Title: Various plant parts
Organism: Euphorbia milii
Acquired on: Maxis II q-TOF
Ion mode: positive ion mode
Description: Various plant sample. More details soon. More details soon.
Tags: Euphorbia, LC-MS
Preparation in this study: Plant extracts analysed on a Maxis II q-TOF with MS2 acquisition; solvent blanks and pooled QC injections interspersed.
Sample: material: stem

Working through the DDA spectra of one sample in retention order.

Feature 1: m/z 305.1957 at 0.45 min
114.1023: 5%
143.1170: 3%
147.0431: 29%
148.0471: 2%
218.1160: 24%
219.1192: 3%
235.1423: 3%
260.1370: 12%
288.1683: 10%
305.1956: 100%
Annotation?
Likely formula C16H24N4O2 ([M+H]+, ion C16H25N4O2+). (p = 0.97).
Peak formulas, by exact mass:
- 114.1023 = C5H12N3+
- 143.1170 = C7H15N2O+
- 147.0431 = C9H7O2+
- 218.1160 = C13H16NO2+
- 235.1423 = C13H19N2O2+
- 260.1370 = C14H18N3O2+
- 288.1683 = C16H22N3O2+
- 305.1956 = precursor

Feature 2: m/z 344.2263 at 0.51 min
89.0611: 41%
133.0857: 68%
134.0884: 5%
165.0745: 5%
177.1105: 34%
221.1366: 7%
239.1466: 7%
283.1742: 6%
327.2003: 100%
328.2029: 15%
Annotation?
C14H30O8, seen as [M+NH4]+; assigned to heptaethylene glycol, OCCOCCOCCOCCOCCOCCOCCO. (p = 0.97).
Peak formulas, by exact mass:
- 89.0611 = C4H9O2+ (*CCOCCO)
- 133.0857 = C6H13O3+ (*CCOCCOCCO)
- 165.0745 = C6H13O5+
- 177.1105 = C8H17O4+ (*CCOCCOCCOCCO)
- 239.1466 = C10H23O6+ (*OCCOCCOCCOCCOCCO)
- 283.1742 = C12H27O7+ (*OCCOCCOCCOCCOCCOCCO)
- 327.2003 = C14H31O8+
Structure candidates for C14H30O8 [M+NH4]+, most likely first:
- heptaethylene glycol, OCCOCCOCCOCCOCCOCCOCCO, p=97%
- something else, p=3%

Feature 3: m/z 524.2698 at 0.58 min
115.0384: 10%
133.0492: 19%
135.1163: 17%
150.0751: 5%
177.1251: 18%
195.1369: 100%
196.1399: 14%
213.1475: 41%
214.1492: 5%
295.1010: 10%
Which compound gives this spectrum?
Likely formula C23H38O12 ([M+NH4]+, ion C23H42NO12+). (p = 0.96).
Peak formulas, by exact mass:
- 115.0384 = C5H7O3+
- 133.0492 = C5H9O4+
- 135.1163 = C10H15+
- 150.0751 = C5H12NO4+
- 177.1251 = C12H17O+
- 195.1369 = C12H19O2+
- 213.1475 = C12H21O3+
- 295.1010 = C11H19O9+
Structure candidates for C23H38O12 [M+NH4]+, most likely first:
- CCC=CCC1C(CC(=O)O)CCC1OC1OC(COC2OCC(O)(CO)C2O)C(O)C(O)C1O (in silico), p=8%
- CCC=CCC1C(CC(=O)O)CCC1OC1OC(CO)C(O)C(O)C1OC1OCC(O)(CO)C1O (in silico), p=4%
- something else, p=88%

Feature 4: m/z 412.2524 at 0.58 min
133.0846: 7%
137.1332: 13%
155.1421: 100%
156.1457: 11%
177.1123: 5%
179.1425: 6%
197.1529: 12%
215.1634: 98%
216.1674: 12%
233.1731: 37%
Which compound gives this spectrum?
Likely formula C18H34O9 ([M+NH4]+, ion C18H38NO9+). (p = 0.96).
Peak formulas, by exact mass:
- 133.0846 = C6H13O3+
- 137.1332 = C10H17+
- 155.1421 = C10H19O+
- 177.1123 = C8H17O4+
- 179.1425 = C12H19O+
- 197.1529 = C12H21O2+
- 215.1634 = C12H23O3+
- 233.1731 = C12H25O4+
Structure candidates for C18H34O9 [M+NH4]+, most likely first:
- CC(CCCCCCCC(O)CC(=O)O)OC1OC(CO)C(O)C(O)C1O (in silico), p=13%
- CC(O)CCCCCCCC(CC(=O)O)OC1OC(CO)C(O)C(O)C1O (in silico), p=5%
- something else, p=82%

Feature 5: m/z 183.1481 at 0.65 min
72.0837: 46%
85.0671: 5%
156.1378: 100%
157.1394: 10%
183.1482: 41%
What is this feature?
Likely formula C10H18N2O ([M+H]+, ion C10H19N2O+). (p = 0.99).
Peak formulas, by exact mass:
- 156.1378 = C9H18NO+
- 183.1482 = precursor
Structure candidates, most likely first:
- N-(1-cyano-2-methylpropyl)-3-methylbutanamide, CC(C)CC(=O)NC(C#N)C(C)C as [M+H]+, p=8%
- Valrocemide, CCCC(CCC)C(=O)NCC(N)=O as [M+H-H2O]+, p=4%
- N-(1-cyano-2-methylpropyl)-2,2-dimethylpropanamide, CC(C)C(C#N)NC(=O)C(C)(C)C as [M+H]+, p=4%
- something else, p=84%

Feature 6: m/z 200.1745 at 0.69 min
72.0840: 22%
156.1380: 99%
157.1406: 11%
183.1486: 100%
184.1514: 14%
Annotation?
Composition C10H22N3O+; not identified further. (p = 1.00).
Peak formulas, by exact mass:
- 156.1380 = C9H18NO+
- 183.1486 = C10H19N2O+
Structure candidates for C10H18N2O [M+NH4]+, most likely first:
- N-(1-cyano-2-methylpropyl)-2,2-dimethylpropanamide, CC(C)C(C#N)NC(=O)C(C)(C)C, p=16%
- N-(2-cyanobutan-2-yl)-2,2-dimethylpropanamide, CCC(C)(C#N)NC(=O)C(C)(C)C, p=10%
- N-(1-cyanobutyl)-2,2-dimethylpropanamide, CCCC(C#N)NC(=O)C(C)(C)C, p=6%
- N-(1-cyano-2-methylpropyl)-3-methylbutanamide, CC(C)CC(=O)NC(C#N)C(C)C, p=5%
- something else, p=63%

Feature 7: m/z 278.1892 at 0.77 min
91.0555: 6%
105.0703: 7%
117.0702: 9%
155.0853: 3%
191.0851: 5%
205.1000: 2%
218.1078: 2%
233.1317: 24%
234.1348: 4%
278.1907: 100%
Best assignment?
C20H23N, seen as [M+H]+. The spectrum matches Amitriptyline, CN(C)CCC=C1c2ccccc2CCc2ccccc21 (MSI level 2).
Peak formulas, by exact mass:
- 91.0555 = C7H7+ benzyl/tropylium
- 105.0703 = C8H9+
- 117.0702 = C9H9+
- 155.0853 = C12H11+
- 191.0851 = C15H11+
- 205.1000 = C16H13+ (*C=C1c2ccccc2CCc2ccccc21)
- 233.1317 = C18H17+
- 278.1907 = precursor

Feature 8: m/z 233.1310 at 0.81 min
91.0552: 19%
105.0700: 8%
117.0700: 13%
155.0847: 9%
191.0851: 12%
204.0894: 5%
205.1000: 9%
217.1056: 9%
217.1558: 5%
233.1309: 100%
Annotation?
Composition C18H17+; not identified further. Possibly formed in the source. (p = 1.00).
Peak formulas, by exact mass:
- 91.0552 = C7H7+
- 105.0700 = C8H9+
- 117.0700 = C9H9+
- 155.0847 = C12H11+
- 191.0851 = C15H11+
- 205.1000 = C16H13+
- 233.1309 = precursor

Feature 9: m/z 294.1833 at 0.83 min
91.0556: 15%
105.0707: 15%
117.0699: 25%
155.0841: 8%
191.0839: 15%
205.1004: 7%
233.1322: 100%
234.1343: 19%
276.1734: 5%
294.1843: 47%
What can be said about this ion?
Composition C20H24NO+; not identified further. (p = 1.00).
Peak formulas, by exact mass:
- 91.0556 = C7H7+
- 105.0707 = C8H9+
- 117.0699 = C9H9+
- 155.0841 = C12H11+
- 191.0839 = C15H11+
- 205.1004 = C16H13+
- 233.1322 = C18H17+
- 276.1734 = C20H22N+
- 294.1843 = precursor

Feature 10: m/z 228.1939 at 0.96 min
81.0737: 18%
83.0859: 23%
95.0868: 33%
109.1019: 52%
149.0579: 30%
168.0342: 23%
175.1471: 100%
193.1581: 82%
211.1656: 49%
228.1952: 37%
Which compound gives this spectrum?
Precursor ion composition C13H26NO2+; no structure assigned.
Peak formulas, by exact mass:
- 83.0859 = C6H11+
- 95.0868 = C7H11+
- 109.1019 = C8H13+
- 175.1471 = C13H19+
- 193.1581 = C13H21O+
- 228.1952 = precursor

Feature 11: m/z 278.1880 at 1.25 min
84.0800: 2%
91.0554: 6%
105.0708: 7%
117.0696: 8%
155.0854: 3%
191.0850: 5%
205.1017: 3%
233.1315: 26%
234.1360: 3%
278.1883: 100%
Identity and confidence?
Composition C20H24N+; not identified further. (p = 1.00).
Peak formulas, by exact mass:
- 84.0800 = C5H10N+
- 91.0554 = C7H7+
- 105.0708 = C8H9+
- 117.0696 = C9H9+
- 155.0854 = C12H11+
- 191.0850 = C15H11+
- 205.1017 = C16H13+
- 233.1315 = C18H17+
- 278.1883 = precursor

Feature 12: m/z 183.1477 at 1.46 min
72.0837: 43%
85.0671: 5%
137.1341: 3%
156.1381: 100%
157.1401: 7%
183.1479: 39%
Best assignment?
Likely formula C10H18N2O ([M+H]+, ion C10H19N2O+). (p = 0.99).
Peak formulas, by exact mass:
- 156.1381 = C9H18NO+
- 183.1479 = precursor
Structure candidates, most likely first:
- N-(1-cyano-2-methylpropyl)-3-methylbutanamide, CC(C)CC(=O)NC(C#N)C(C)C as [M+H]+, p=8%
- Valrocemide, CCCC(CCC)C(=O)NCC(N)=O as [M+H-H2O]+, p=4%
- N-(1-cyano-2-methylpropyl)-2,2-dimethylpropanamide, CC(C)C(C#N)NC(=O)C(C)(C)C as [M+H]+, p=4%
- something else, p=84%

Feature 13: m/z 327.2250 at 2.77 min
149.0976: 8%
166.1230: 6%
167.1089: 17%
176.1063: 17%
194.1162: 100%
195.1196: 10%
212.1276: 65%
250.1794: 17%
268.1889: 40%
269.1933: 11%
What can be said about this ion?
Likely formula C17H27NO4 ([M+NH4]+, ion C17H31N2O4+). (p = 0.96).
Peak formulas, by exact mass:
- 149.0976 = C10H13O+
- 166.1230 = C10H16NO+
- 176.1063 = C11H14NO+
- 194.1162 = C11H16NO2+
- 212.1276 = C11H18NO3+
- 250.1794 = C15H24NO2+
- 268.1889 = C15H26NO3+

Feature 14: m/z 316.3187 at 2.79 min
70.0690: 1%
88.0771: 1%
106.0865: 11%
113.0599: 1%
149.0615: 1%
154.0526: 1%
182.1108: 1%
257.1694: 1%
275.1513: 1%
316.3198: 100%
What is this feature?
Composition C19H42NO2+; not identified further. (p = 0.99)

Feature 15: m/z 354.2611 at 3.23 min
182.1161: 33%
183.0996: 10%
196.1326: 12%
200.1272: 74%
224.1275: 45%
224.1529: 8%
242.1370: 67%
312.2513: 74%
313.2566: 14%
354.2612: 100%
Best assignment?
Composition C20H36NO4+; not identified further. (p = 1.00).
Peak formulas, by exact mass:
- 182.1161 = C10H16NO2+
- 183.0996 = C10H15O3+
- 196.1326 = C11H18NO2+
- 200.1272 = C10H18NO3+
- 224.1275 = C12H18NO3+
- 242.1370 = C12H20NO4+
- 312.2513 = C18H34NO3+
- 354.2612 = precursor

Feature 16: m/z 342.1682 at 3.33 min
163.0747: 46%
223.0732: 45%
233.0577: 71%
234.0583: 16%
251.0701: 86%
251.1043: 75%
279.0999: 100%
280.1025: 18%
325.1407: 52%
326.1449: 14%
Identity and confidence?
Likely formula C20H20O4 ([M+NH4]+, ion C20H24NO4+). (p = 0.95).
Peak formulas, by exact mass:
- 163.0747 = C10H11O2+
- 223.0732 = C15H11O2+
- 251.1043 = C17H15O2+
- 279.0999 = C18H15O3+
- 325.1407 = C20H21O4+
Structure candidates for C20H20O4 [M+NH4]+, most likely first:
- diethyl (E)-2,3-diphenylbut-2-enedioate, CCOC(=O)C(=C(C(=O)OCC)c1ccccc1)c1ccccc1, p=50%
- diethyl 9,10-dihydrophenanthrene-4,5-dicarboxylate, CCOC(=O)c1cccc2c1-c1c(cccc1C(=O)OCC)CC2, p=3%
- something else, p=47%

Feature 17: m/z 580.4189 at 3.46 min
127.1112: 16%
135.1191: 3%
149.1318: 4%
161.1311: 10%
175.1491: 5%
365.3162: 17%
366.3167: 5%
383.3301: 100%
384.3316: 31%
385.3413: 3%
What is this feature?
Likely formula C33H54O7 ([M+NH4]+, ion C33H58NO7+). (p = 0.99).
Peak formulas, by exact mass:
- 127.1112 = C8H15O+
- 161.1311 = C12H17+
- 175.1491 = C13H19+
- 383.3301 = C27H43O+
Structure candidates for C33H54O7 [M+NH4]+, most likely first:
- CC(C)C(=O)CCC(C)C1CCC2C3CC=C4CC(OC5OC(CO)C(O)C(O)C5O)CCC4(C)C3CCC12C (in silico), p=18%
- something else, p=82%

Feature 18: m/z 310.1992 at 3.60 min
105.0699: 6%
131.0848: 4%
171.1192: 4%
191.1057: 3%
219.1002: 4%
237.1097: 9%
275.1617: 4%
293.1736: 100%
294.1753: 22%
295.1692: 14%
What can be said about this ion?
Likely formula C17H24O4 ([M+NH4]+, ion C17H28NO4+). (p = 0.95).
Peak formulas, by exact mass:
- 105.0699 = C8H9+
- 131.0848 = C10H11+
- 237.1097 = C13H17O4+
- 275.1617 = C17H23O3+
- 293.1736 = C17H25O4+

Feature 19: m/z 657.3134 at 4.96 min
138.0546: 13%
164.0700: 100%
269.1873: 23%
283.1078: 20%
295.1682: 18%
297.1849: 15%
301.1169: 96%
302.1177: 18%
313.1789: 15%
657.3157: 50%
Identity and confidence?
Unassigned.

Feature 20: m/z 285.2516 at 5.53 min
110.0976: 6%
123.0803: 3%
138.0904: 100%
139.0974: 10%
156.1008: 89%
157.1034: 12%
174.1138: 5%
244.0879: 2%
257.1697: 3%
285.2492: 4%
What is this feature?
Likely formula C16H29NO2 ([M+NH4]+, ion C16H33N2O2+). (p = 0.92).
Peak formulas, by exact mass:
- 110.0976 = C7H12N+
- 138.0904 = C8H12NO+
- 156.1008 = C8H14NO2+
Structure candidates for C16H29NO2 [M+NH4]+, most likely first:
- CCCCCCCCOC(=O)CCCCCCC#N (in silico), p=14%
- CCCCC(CC)COC(=O)CCCCCCC#N (in silico), p=5%
- something else, p=81%

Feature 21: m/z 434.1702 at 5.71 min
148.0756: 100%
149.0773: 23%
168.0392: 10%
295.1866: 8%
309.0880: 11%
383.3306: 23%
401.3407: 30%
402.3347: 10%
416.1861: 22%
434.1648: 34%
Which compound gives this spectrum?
Unknown.

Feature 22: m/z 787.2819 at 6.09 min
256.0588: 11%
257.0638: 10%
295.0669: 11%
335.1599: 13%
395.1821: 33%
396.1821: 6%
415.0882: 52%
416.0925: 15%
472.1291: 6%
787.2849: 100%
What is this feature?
No annotation.

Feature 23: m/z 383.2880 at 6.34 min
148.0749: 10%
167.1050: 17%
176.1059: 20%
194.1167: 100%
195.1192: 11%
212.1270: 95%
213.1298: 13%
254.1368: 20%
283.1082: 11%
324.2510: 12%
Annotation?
Likely formula C21H35NO4 ([M+NH4]+, ion C21H39N2O4+). (p = 0.95).
Peak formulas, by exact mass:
- 148.0749 = C9H10NO+
- 167.1050 = C10H15O2+
- 176.1059 = C11H14NO+
- 194.1167 = C11H16NO2+
- 212.1270 = C11H18NO3+
- 254.1368 = C13H20NO4+
- 324.2510 = C19H34NO3+

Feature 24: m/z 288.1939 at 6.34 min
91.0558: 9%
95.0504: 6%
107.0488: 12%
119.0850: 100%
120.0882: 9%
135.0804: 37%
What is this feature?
Likely formula C18H22O2 ([M+NH4]+, ion C18H26NO2+). (p = 0.98).
Peak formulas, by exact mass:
- 91.0558 = C7H7+
- 95.0504 = C6H7O+
- 107.0488 = C7H7O+
- 119.0850 = C9H11+
- 135.0804 = C9H11O+
Structure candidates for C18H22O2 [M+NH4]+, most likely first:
- Dicumyl peroxide, CC(C)(OOC(C)(C)c1ccccc1)c1ccccc1, p=10%
- something else, p=90%

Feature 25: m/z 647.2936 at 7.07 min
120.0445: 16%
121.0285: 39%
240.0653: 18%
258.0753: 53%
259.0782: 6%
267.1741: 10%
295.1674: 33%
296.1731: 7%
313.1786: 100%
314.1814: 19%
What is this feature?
Likely formula C36H39NO9 ([M+NH4]+, ion C36H43N2O9+). Likely class: Prenol lipids. (p = 0.98).
Peak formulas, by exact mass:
- 120.0445 = C7H6NO+
- 121.0285 = C7H5O2+
- 240.0653 = C14H10NO3+
- 258.0753 = C14H12NO4+
- 267.1741 = C19H23O+
Structure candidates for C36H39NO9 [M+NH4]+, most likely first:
- CC(=O)OC12C(OC(=O)c3ccccc3NC(=O)c3ccccc3O)C(C)C3(O)C4C=C(C)C(=O)C4C(O)C(C)=CC3C1C2(C)C (in silico), p=10%
- something else, p=90%

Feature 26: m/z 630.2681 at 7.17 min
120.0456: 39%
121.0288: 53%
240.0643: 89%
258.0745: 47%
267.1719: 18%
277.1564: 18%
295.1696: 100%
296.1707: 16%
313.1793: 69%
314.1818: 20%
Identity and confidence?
Composition C36H40NO9+; not identified further. This ion alone may not settle the call. (p = 0.96).
Peak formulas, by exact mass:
- 120.0456 = C7H6NO+
- 121.0288 = C7H5O2+
- 240.0643 = C14H10NO3+
- 258.0745 = C14H12NO4+
- 267.1719 = C19H23O+
- 277.1564 = C20H21O+
- 295.1696 = C20H23O2+
- 313.1793 = C20H25O3+

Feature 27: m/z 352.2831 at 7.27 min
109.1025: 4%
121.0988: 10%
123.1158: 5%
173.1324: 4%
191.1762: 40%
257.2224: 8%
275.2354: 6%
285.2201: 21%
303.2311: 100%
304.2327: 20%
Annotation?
Likely formula C21H34O3 ([M+NH4]+, ion C21H38NO3+). (p = 0.95).
Peak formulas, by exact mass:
- 109.1025 = C8H13+
- 123.1158 = C9H15+
- 173.1324 = C13H17+
- 275.2354 = C19H31O+
- 285.2201 = C20H29O+
- 303.2311 = C20H31O2+

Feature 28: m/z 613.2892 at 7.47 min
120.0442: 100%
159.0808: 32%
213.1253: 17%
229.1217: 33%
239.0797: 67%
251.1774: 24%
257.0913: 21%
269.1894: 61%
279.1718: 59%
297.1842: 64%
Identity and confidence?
Not annotated.

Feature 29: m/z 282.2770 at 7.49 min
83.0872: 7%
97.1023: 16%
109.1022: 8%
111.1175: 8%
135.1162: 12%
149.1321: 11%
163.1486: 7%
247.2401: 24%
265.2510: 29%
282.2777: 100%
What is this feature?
[M+H]+ of FA 18:1 amide, C18H35NO; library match, given at the level the spectrum supports.
Peak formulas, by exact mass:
- 83.0872 = C6H11+
- 97.1023 = C7H13+
- 109.1022 = C8H13+
- 111.1175 = C8H15+
- 135.1162 = C10H15+
- 149.1321 = C11H17+
- 247.2401 = C18H31+
- 265.2510 = C18H33O+
- 282.2777 = precursor

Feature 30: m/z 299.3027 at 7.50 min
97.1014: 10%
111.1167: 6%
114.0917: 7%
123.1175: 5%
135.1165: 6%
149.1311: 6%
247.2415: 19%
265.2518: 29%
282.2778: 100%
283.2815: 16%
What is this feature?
Composition C18H39N2O+; not identified further. (p = 0.94).
Peak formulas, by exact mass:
- 97.1014 = C7H13+
- 111.1167 = C8H15+
- 114.0917 = C6H12NO+
- 123.1175 = C9H15+
- 135.1165 = C10H15+
- 149.1311 = C11H17+
- 282.2778 = C18H36NO+
